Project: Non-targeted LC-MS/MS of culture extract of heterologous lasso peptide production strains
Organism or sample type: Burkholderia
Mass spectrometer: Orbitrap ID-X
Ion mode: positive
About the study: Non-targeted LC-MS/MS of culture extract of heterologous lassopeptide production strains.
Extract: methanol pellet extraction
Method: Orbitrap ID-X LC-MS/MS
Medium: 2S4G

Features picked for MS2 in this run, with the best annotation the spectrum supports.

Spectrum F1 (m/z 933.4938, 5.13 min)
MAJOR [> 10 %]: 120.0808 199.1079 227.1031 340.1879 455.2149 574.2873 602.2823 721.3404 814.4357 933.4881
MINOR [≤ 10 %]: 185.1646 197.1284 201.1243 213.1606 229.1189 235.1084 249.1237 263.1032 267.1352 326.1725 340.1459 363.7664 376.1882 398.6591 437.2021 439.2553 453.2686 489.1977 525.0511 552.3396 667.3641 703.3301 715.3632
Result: Unassigned.

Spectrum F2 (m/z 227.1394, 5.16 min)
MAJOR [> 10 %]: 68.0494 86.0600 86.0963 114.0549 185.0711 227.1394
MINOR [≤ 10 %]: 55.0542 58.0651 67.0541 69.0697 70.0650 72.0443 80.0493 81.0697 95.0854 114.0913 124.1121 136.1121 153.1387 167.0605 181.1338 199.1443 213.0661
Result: Level 3: C11H18N2O3 | [M+H]+ | cyclo(L-Leu-L-4-Hyp) or isomer | CC(C)CC1NC(=O)C2CC(O)CN2C1=O. Class: Organic acids and derivatives > Carboxylic acids and derivatives.
Assigned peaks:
- m/z 58.0651 C3H8N+
- m/z 67.0541 C5H7+
- m/z 68.0494 C4H6N+
- m/z 69.0697 C5H9+
- m/z 70.0650 C4H8N+
- m/z 72.0443 C3H6NO+
- m/z 80.0493 C5H6N+
- m/z 81.0697 C6H9+
- m/z 86.0600 C4H8NO+
- m/z 86.0963 C5H12N+
- m/z 114.0549 C5H8NO2+
- m/z 114.0913 C6H12NO+
- m/z 124.1121 C8H14N+
- m/z 136.1121 C9H14N+ (C2H5NO3 lost)
- m/z 153.1387 C9H17N2+ (C2H2O3 lost)
- m/z 181.1338 C10H17N2O+ (CH2O2 lost)
- m/z 199.1443 C10H19N2O2+ (CO lost)
- m/z 227.1394 C11H19N2O3+ precursor

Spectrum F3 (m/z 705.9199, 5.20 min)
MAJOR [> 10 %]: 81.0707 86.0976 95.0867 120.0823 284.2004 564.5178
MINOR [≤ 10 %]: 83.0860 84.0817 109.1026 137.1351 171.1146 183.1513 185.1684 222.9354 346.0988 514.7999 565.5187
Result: Unknown.

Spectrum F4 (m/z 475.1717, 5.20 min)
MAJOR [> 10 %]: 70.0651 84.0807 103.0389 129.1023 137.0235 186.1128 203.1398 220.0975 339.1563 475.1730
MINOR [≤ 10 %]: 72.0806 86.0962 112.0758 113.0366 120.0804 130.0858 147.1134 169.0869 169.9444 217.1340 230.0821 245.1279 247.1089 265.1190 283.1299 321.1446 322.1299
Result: Ion formula C23H27N2O9+; adduct and structure open. Another ion of the same compound would help confirm this. Confidence 0.92.
Assigned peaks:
- m/z 70.0651 C4H8N+
- m/z 72.0806 C4H10N+
- m/z 84.0807 C5H10N+
- m/z 86.0962 C5H12N+
- m/z 103.0389 C4H7O3+
- m/z 112.0758 C6H10NO+
- m/z 129.1023 C6H13N2O+
- m/z 137.0235 C7H5O3+
- m/z 186.1128 C9H16NO3+
- m/z 203.1398 C9H19N2O3+
- m/z 217.1340 C13H17N2O+
- m/z 220.0975 C12H14NO3+
- m/z 265.1190 C13H17N2O4+
- m/z 283.1299 C13H19N2O5+
- m/z 339.1563 C16H23N2O6+
- m/z 475.1730 C23H27N2O9+ precursor

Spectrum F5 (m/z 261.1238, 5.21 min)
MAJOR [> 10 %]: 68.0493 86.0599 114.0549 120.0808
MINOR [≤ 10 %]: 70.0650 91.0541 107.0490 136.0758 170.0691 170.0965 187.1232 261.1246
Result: C14H17N2O3+; most likely C14H16N2O3 as [M+H]+. No structure assigned. Likely class: Carboxylic acids and derivatives. Confidence 0.92.
Ranked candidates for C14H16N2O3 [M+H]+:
- cyclo(Phe-4-Hyp), O=C1C(Cc2ccccc2)N=C(O)C2CC(O)CN12 30%
- cyclo(tyrosyl-prolyl), O=C1NC(Cc2ccc(O)cc2)C(=O)N2CCCC12 27%
- cyclo(-L-Phe-D-6-Hyp), O=C1C(Cc2ccccc2)N=C(O)C2(O)CCCN12 9%
- O=C1NC(Cc2ccccc2)C(=O)N2CCC(O)C12 3%
- something else 31%
Assigned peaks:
- m/z 68.0493 C4H6N+
- m/z 70.0650 C4H8N+
- m/z 86.0599 C4H8NO+
- m/z 114.0549 C5H8NO2+
- m/z 120.0808 C8H10N+
- m/z 261.1246 C14H17N2O3+ precursor

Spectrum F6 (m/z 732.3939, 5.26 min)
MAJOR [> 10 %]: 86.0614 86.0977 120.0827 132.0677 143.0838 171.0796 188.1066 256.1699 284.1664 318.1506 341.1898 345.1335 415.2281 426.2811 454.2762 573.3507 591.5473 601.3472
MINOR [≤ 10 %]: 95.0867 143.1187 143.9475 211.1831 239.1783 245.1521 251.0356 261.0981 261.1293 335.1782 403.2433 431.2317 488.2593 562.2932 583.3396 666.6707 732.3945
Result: Unassigned.

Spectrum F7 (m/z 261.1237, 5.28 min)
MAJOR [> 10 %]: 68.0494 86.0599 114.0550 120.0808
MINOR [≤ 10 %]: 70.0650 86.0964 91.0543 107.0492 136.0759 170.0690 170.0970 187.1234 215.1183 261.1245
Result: C14H17N2O3+; most likely C14H16N2O3 as [M+H]+. No structure assigned. Likely class: Carboxylic acids and derivatives. Confidence 0.92.
Ranked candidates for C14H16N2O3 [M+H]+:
- cyclo(Phe-4-Hyp), O=C1C(Cc2ccccc2)N=C(O)C2CC(O)CN12 30%
- cyclo(tyrosyl-prolyl), O=C1NC(Cc2ccc(O)cc2)C(=O)N2CCCC12 27%
- cyclo(-L-Phe-D-6-Hyp), O=C1C(Cc2ccccc2)N=C(O)C2(O)CCCN12 9%
- O=C1NC(Cc2ccccc2)C(=O)N2CCC(O)C12 3%
- something else 31%
Assigned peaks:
- m/z 68.0494 C4H6N+
- m/z 70.0650 C4H8N+
- m/z 86.0599 C4H8NO+
- m/z 86.0964 C5H12N+
- m/z 114.0550 C5H8NO2+
- m/z 120.0808 C8H10N+
- m/z 261.1245 C14H17N2O3+ precursor

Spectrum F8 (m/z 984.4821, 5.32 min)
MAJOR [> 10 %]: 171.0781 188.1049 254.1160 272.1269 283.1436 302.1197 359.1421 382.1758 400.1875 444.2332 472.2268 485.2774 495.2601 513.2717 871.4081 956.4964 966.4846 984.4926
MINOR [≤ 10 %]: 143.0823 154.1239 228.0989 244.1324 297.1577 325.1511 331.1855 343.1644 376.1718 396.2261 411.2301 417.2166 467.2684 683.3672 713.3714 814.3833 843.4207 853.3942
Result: No annotation.

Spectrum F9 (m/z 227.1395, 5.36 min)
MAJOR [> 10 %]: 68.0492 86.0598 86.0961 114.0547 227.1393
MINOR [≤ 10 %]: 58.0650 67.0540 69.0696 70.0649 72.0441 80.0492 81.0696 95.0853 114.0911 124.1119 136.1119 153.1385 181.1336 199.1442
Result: [M+H]+ of C11H18N2O3. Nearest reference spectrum cyclo(L-Leu-L-4-Hyp), CC(C)CC1NC(=O)C2CC(O)CN2C1=O; the fit is partial, so an isomer is as likely. Class: Carboxylic acids and derivatives.
Assigned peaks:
- m/z 58.0650 C3H8N+
- m/z 67.0540 C5H7+
- m/z 68.0492 C4H6N+
- m/z 69.0696 C5H9+
- m/z 70.0649 C4H8N+
- m/z 72.0441 C3H6NO+
- m/z 80.0492 C5H6N+
- m/z 81.0696 C6H9+
- m/z 86.0598 C4H8NO+
- m/z 86.0961 C5H12N+
- m/z 114.0547 C5H8NO2+
- m/z 114.0911 C6H12NO+
- m/z 124.1119 C8H14N+
- m/z 136.1119 C9H14N+ (C2H5NO3 lost)
- m/z 153.1385 C9H17N2+ (C2H2O3 lost)
- m/z 181.1336 C10H17N2O+ (CH2O2 lost)
- m/z 199.1442 C10H19N2O2+ (CO lost)
- m/z 227.1393 C11H19N2O3+ precursor

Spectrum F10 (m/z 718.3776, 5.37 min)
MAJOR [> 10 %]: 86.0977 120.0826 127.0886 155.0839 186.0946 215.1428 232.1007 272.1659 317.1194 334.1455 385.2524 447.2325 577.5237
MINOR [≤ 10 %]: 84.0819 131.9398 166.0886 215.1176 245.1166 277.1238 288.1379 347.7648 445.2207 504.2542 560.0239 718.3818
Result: Unknown.

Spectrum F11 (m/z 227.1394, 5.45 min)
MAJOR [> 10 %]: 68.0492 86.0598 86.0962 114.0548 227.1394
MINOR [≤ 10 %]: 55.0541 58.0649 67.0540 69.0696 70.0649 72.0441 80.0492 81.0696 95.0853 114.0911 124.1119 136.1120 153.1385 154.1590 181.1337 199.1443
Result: C11H18N2O3, [M+H]+: cyclo(L-Leu-L-4-Hyp) or an isomer (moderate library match). CC(C)CC1NC(=O)C2CC(O)CN2C1=O. Belongs to Organic acids and derivatives / Carboxylic acids and derivatives.
Assigned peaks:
- m/z 68.0492 C4H6N+
- m/z 86.0598 C4H8NO+
- m/z 86.0962 C5H12N+
- m/z 114.0548 C5H8NO2+
- m/z 114.0911 C6H12NO+
- m/z 136.1120 C9H14N+ (C2H5NO3 lost)
- m/z 153.1385 C9H17N2+ (C2H2O3 lost)
- m/z 181.1337 C10H17N2O+ (CH2O2 lost)
- m/z 199.1443 C10H19N2O2+ (CO lost)
- m/z 227.1394 C11H19N2O3+ precursor

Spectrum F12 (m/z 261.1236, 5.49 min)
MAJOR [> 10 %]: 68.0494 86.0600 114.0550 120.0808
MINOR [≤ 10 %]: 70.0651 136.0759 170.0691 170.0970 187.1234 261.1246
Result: C14H17N2O3+; most likely C14H16N2O3 as [M+H]+. No structure assigned. Likely class: Carboxylic acids and derivatives. Confidence 0.92.
Ranked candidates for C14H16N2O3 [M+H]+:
- cyclo(Phe-4-Hyp), O=C1C(Cc2ccccc2)N=C(O)C2CC(O)CN12 30%
- cyclo(tyrosyl-prolyl), O=C1NC(Cc2ccc(O)cc2)C(=O)N2CCCC12 27%
- cyclo(-L-Phe-D-6-Hyp), O=C1C(Cc2ccccc2)N=C(O)C2(O)CCCN12 9%
- O=C1NC(Cc2ccccc2)C(=O)N2CCC(O)C12 3%
- something else 31%
Assigned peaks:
- m/z 68.0494 C4H6N+
- m/z 70.0651 C4H8N+
- m/z 86.0600 C4H8NO+
- m/z 114.0550 C5H8NO2+
- m/z 120.0808 C8H10N+
- m/z 261.1246 C14H17N2O3+ precursor

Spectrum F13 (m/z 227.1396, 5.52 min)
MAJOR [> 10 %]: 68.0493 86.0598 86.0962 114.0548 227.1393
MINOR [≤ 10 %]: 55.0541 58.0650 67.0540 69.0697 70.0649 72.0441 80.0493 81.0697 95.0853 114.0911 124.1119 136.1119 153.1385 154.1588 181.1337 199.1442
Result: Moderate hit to cyclo(L-Leu-L-4-Hyp), CC(C)CC1NC(=O)C2CC(O)CN2C1=O; C11H18N2O3 as [M+H]+. The formula is firmer than the structure. (Organic acids and derivatives / Carboxylic acids and derivatives).
Assigned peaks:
- m/z 58.0650 C3H8N+
- m/z 67.0540 C5H7+
- m/z 68.0493 C4H6N+
- m/z 69.0697 C5H9+
- m/z 70.0649 C4H8N+
- m/z 72.0441 C3H6NO+
- m/z 80.0493 C5H6N+
- m/z 81.0697 C6H9+
- m/z 86.0598 C4H8NO+
- m/z 86.0962 C5H12N+
- m/z 114.0548 C5H8NO2+
- m/z 114.0911 C6H12NO+
- m/z 124.1119 C8H14N+
- m/z 136.1119 C9H14N+ (C2H5NO3 lost)
- m/z 153.1385 C9H17N2+ (C2H2O3 lost)
- m/z 181.1337 C10H17N2O+ (CH2O2 lost)
- m/z 199.1442 C10H19N2O2+ (CO lost)
- m/z 227.1393 C11H19N2O3+ precursor

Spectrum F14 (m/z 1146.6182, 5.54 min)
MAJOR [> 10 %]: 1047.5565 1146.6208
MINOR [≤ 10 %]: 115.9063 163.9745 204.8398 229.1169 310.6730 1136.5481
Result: Unknown.

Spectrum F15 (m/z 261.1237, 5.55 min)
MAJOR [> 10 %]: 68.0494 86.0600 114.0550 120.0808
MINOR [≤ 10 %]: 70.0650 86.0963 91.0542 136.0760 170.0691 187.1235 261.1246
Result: C14H17N2O3+; most likely C14H16N2O3 as [M+H]+. No structure assigned. Likely class: Carboxylic acids and derivatives. Confidence 0.92.
Ranked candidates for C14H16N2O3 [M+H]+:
- cyclo(Phe-4-Hyp), O=C1C(Cc2ccccc2)N=C(O)C2CC(O)CN12 30%
- cyclo(tyrosyl-prolyl), O=C1NC(Cc2ccc(O)cc2)C(=O)N2CCCC12 27%
- cyclo(-L-Phe-D-6-Hyp), O=C1C(Cc2ccccc2)N=C(O)C2(O)CCCN12 9%
- O=C1NC(Cc2ccccc2)C(=O)N2CCC(O)C12 3%
- something else 31%
Assigned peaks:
- m/z 68.0494 C4H6N+
- m/z 70.0650 C4H8N+
- m/z 86.0600 C4H8NO+
- m/z 86.0963 C5H12N+
- m/z 114.0550 C5H8NO2+
- m/z 120.0808 C8H10N+
- m/z 261.1246 C14H17N2O3+ precursor

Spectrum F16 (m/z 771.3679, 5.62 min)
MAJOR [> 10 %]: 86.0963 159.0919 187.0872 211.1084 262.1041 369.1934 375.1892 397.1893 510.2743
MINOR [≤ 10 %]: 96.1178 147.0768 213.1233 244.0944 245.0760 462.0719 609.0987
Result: C36H51N8O11+; most likely C36H50N8O11 as [M+H]+. No structure assigned. Likely class: Polypeptides. Confidence 0.99.
Assigned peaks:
- m/z 86.0963 C5H12N+
- m/z 147.0768 C5H11N2O3+
- m/z 159.0919 C10H11N2+
- m/z 187.0872 C11H11N2O+
- m/z 211.1084 C10H15N2O3+
- m/z 213.1233 C10H17N2O3+
- m/z 244.0944 C10H10N7O+
- m/z 245.0760 C9H13N2O6+
- m/z 375.1892 C16H23N8O3+
- m/z 397.1893 C22H21N8+
- m/z 510.2743 C32H36N3O3+

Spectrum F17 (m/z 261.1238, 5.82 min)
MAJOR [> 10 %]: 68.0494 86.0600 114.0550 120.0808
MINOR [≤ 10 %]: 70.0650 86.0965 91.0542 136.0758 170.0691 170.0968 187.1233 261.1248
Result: C14H17N2O3+; most likely C14H16N2O3 as [M+H]+. No structure assigned. Likely class: Carboxylic acids and derivatives. Confidence 0.92.
Ranked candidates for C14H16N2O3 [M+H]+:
- cyclo(Phe-4-Hyp), O=C1C(Cc2ccccc2)N=C(O)C2CC(O)CN12 30%
- cyclo(tyrosyl-prolyl), O=C1NC(Cc2ccc(O)cc2)C(=O)N2CCCC12 27%
- cyclo(-L-Phe-D-6-Hyp), O=C1C(Cc2ccccc2)N=C(O)C2(O)CCCN12 9%
- O=C1NC(Cc2ccccc2)C(=O)N2CCC(O)C12 3%
- something else 31%
Assigned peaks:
- m/z 68.0494 C4H6N+
- m/z 70.0650 C4H8N+
- m/z 86.0600 C4H8NO+
- m/z 114.0550 C5H8NO2+
- m/z 120.0808 C8H10N+
- m/z 261.1248 C14H17N2O3+ precursor

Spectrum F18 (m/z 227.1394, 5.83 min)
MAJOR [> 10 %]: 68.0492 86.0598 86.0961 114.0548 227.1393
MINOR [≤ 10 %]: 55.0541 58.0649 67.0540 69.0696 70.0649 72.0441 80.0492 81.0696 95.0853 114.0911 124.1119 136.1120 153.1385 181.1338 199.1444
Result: Tentative: cyclo(L-Leu-L-4-Hyp) (C11H18N2O3, [M+H]+), CC(C)CC1NC(=O)C2CC(O)CN2C1=O, or a close isomer. Class: Organic acids and derivatives > Carboxylic acids and derivatives.
Assigned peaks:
- m/z 58.0649 C3H8N+
- m/z 67.0540 C5H7+
- m/z 68.0492 C4H6N+
- m/z 69.0696 C5H9+
- m/z 70.0649 C4H8N+
- m/z 72.0441 C3H6NO+
- m/z 80.0492 C5H6N+
- m/z 81.0696 C6H9+
- m/z 86.0598 C4H8NO+
- m/z 86.0961 C5H12N+
- m/z 114.0548 C5H8NO2+
- m/z 114.0911 C6H12NO+
- m/z 124.1119 C8H14N+
- m/z 136.1120 C9H14N+ (C2H5NO3 lost)
- m/z 153.1385 C9H17N2+ (C2H2O3 lost)
- m/z 181.1338 C10H17N2O+ (CH2O2 lost)
- m/z 199.1444 C10H19N2O2+ (CO lost)
- m/z 227.1393 C11H19N2O3+ precursor
